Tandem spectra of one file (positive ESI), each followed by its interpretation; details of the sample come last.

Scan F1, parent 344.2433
strong (>30%): 291.1951 [C18H27O3+ (loss of 2 H2O + NH3)] 273.1846 [C18H25O2+ (loss of H9NO3)] 263.2003 [C17H27O2+ (loss of CH7NO3)] 121.1012 95.0855 [C7H11+] 81.0700 [C6H9+]
medium (5-30%): 309.2062 [C18H29O4+ (loss of H2O + NH3)] 135.1168 [C10H15+] 133.1011 [C10H13+] 109.1012 [C8H13+] 107.0855 [C8H11+] 99.0804 [C6H11O+] 93.0699 [C7H9+] 67.0546 [C5H7+]
Annotation?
Ion C18H34NO5+, likely [M+NH4]+ of C18H30O5; structure open. Eluted at 3.6 min.

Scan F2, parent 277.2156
strong (>30%): 277.2158 [C18H29O2+ (precursor)] 149.1327 [C11H17+ (loss of C7H12O2)] 135.1169 [C10H15+ (loss of C8H14O2)] 121.1012 107.0856 [C8H11+ (loss of C10H18O2)] 95.0856 [C7H11+ (loss of C11H18O2)] 93.0699 [C7H9+ (loss of C11H20O2)] 81.0700 [C6H9+ (loss of C12H20O2)] 79.0544 [C6H7+ (loss of C12H22O2)] 67.0546 [C5H7+]
medium (5-30%): 259.2056 [C18H27O+ (loss of H2O)] 133.1013 [C10H13+ (loss of C8H16O2)] 109.1013 [C8H13+ (loss of C10H16O2)] 71.0859 [C5H11+]
Identity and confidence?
The ion is C18H29O2+. Eluted at 3.5 min.

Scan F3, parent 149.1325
strong (>30%): 149.1326 [C11H17+ (precursor)] 107.0855 [C8H11+ (loss of C3H6)] 93.0699 [C7H9+ (loss of C4H8)] 81.0700 [C6H9+ (loss of C5H8)] 67.0546 [C5H7+ (loss of C6H10)]
medium (5-30%): 121.1012 95.0855 [C7H11+ (loss of C4H6)] 83.0857 [C6H11+ (loss of C5H6)] 79.0544 [C6H7+ (loss of C5H10)] 69.0702 [C5H9+ (loss of C6H8)]
weak (<5%): 121.0283 107.0493 91.0542 [C7H7+ (loss of C4H10)] 55.0547 [C4H7+ (loss of C7H10)]
Best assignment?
The ion is C11H17+. Eluted at 3.5 min.

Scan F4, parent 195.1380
strong (>30%): 135.1169 [C10H15+ (loss of C2H4O2)] 95.0855 [C7H11+ (loss of C5H8O2)] 93.0699 [C7H9+ (loss of C5H10O2)] 81.0700 [C6H9+ (loss of C6H10O2)] 67.0546 [C5H7+ (loss of C7H12O2)]
medium (5-30%): 195.1377 [C12H19O2+ (precursor)] 177.1273 [C12H17O+ (loss of H2O)] 159.1170 [C12H15+ (loss of 2 H2O)] 149.1326 [C11H17+ (loss of CH2O2)] 133.1012 [C10H13+ (loss of C2H6O2)] 107.0856 [C8H11+ (loss of C4H8O2)] 91.0543 [C7H7+ (loss of C5H12O2)] 81.0337 [C5H5O+ (loss of C7H14O)] 79.0544 [C6H7+ (loss of C6H12O2)]
What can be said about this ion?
The ion is C12H19O2+. Eluted at 3.7 min.

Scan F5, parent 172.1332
strong (>30%): 109.1012 [C8H13+ (loss of CH5NO2)] 67.0546 [C5H7+ (loss of C4H11NO2)]
medium (5-30%): 155.1067 [C9H15O2+ (loss of NH3)] 137.0961 [C9H13O+ (loss of H2O + NH3)] 119.0856 [C9H11+ (loss of 2 H2O + NH3)] 95.0855 [C7H11+ (loss of C2H7NO2)] 83.0856 [C6H11+ (loss of C3H7NO2)] 81.0700 [C6H9+ (loss of C3H9NO2)] 55.0547 [C4H7+ (loss of C5H11NO2)]
weak (<5%): 154.1226 111.0805 [C7H11O+ (loss of C2H7NO)] 97.1013 93.0699 59.0496 [C3H7O+ (loss of C6H11NO)]
Best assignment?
The ion is C9H18NO2+. Eluted at 3.5 min.

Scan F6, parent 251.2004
strong (>30%): 251.2003 [C16H27O2+ (precursor)] 135.1168 [C10H15+ (loss of C6H12O2)] 123.1168 [C9H15+ (loss of C7H12O2)] 121.1012 109.1012 [C8H13+ (loss of C8H14O2)] 107.0855 [C8H11+ (loss of C8H16O2)] 99.0804 [C6H11O+ (loss of C10H16O)] 95.0855 [C7H11+ (loss of C9H16O2)] 93.0699 [C7H9+ (loss of C9H18O2)] 81.0700 [C6H9+ (loss of C10H18O2)] 71.0858 [C5H11+ (loss of C11H16O2)] 69.0702 [C5H9+ (loss of C11H18O2)] 67.0545 [C5H7+ (loss of C11H20O2)] 57.0703 [C4H9+ (loss of C12H18O2)]
What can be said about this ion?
The ion is C16H27O2+. Eluted at 3.7 min.

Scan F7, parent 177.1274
strong (>30%): 177.1275 [C12H17O+ (precursor)] 93.0699 [C7H9+ (loss of C5H8O)]
medium (5-30%): 159.1170 [C12H15+ (loss of H2O)] 149.1327 [C11H17+ (loss of CO)] 133.1012 [C10H13+ (loss of C2H4O)] 131.0856 [C10H11+ (loss of C2H6O)] 117.0700 [C9H9+ (loss of C3H8O)] 107.0856 [C8H11+ (loss of C4H6O)] 95.0855 [C7H11+ (loss of C5H6O)] 91.0543 [C7H7+ (loss of C5H10O)] 83.0856 [C6H11+ (loss of C6H6O)] 81.0700 [C6H9+ (loss of C6H8O)] 79.0544 [C6H7+ (loss of C6H10O)] 67.0546 [C5H7+ (loss of C7H10O)]
What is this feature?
The ion is C12H17O+. Eluted at 3.7 min.

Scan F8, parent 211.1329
strong (>30%): 193.1222 [C12H17O2+ (loss of H2O)] 175.1119 [C12H15O+ (loss of 2 H2O)] 157.1014 [C12H13+ (loss of 3 H2O)] 147.1170 [C11H15+ (loss of CH2O2 + H2O)] 133.1012 [C10H13+ (loss of C2H6O3)] 119.0856 [C9H11+ (loss of C3H8O3)] 95.0492 [C6H7O+ (loss of C6H12O2)] 91.0543 [C7H7+ (loss of C5H12O3)] 83.0857 [C6H11+ (loss of C6H8O3)] 83.0493 [C5H7O+ (loss of C7H12O2)] 81.0700 [C6H9+ (loss of C6H10O3)] 81.0337 [C5H5O+ (loss of C7H14O2)] 79.0545 [C6H7+ (loss of C6H12O3)] 67.0546 [C5H7+ (loss of C7H12O3)]
Identity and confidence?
The ion is C12H19O3+. Eluted at 3.7 min.

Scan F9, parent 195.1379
strong (>30%): 149.1326 [C11H17+ (loss of CH2O2)] 135.1168 [C10H15+ (loss of C2H4O2)] 107.0855 [C8H11+ (loss of C4H8O2)] 95.0856 [C7H11+ (loss of C5H8O2)] 93.0699 [C7H9+ (loss of C5H10O2)] 81.0700 [C6H9+ (loss of C6H10O2)] 79.0544 [C6H7+ (loss of C6H12O2)] 67.0546 [C5H7+ (loss of C7H12O2)]
medium (5-30%): 195.1379 [C12H19O2+ (precursor)] 177.1275 [C12H17O+ (loss of H2O)] 159.1170 [C12H15+ (loss of 2 H2O)] 133.1012 [C10H13+ (loss of C2H6O2)] 91.0543 [C7H7+ (loss of C5H12O2)] 69.0702 [C5H9+ (loss of C7H10O2)]
Identity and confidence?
The ion is C12H19O2+. Eluted at 3.5 min.

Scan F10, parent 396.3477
strong (>30%): 396.3480 [C24H46NO3+ (precursor)] 128.1434 [C8H18N+] 100.1121 [C6H14N+]
medium (5-30%): 210.2217 [C14H28N+ (loss of C10H18O3)] 69.0702 [C5H9+]
weak (<5%): 129.1468
What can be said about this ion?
The ion is C24H46NO3+. Eluted at 3.6 min.

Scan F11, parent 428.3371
strong (>30%): 272.1854 [C14H26NO4+ (loss of C10H20O)] 226.1804 [C13H24NO2+]
medium (5-30%): 273.1887 208.1697 [C13H22NO+] 132.1019 [C6H14NO2+] 86.0965 [C5H12N+]
weak (<5%): 428.3382 [C24H46NO5+ (precursor)] 140.1069 95.0855
Identity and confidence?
Ion C24H46NO5+, likely [M+H]+ of C24H45NO5; structure open. Eluted at 3.6 min.

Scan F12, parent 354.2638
strong (>30%): 354.2662 [C20H36NO4+ (precursor)] 294.2423 [C18H32NO2+ (loss of C2H4O2)]
medium (5-30%): 336.2534 [C20H34NO3+ (loss of H2O)] 277.2150 [C18H29O2+ (loss of C2H7NO2)] 276.2318 [C18H30NO+ (loss of C2H6O3)] 259.2053 [C18H27O+ (loss of C2H9NO3)] 107.0856 [C8H11+] 99.0805 [C6H11O+] 95.0856 [C7H11+] 93.0699 [C7H9+] 81.0700 [C6H9+] 71.0858 [C5H11+] 67.0546 [C5H7+] 60.0448 [C2H6NO+]
Identity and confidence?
The ion is C20H36NO4+. Eluted at 3.7 min.

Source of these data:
Source given for the study: environmental samples
Acquired on: Q Exactive
Preparation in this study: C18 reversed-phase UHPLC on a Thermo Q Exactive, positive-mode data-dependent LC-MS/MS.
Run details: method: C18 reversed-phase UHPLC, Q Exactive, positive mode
Dataset: EMP 500 Metabolomics
Keywords: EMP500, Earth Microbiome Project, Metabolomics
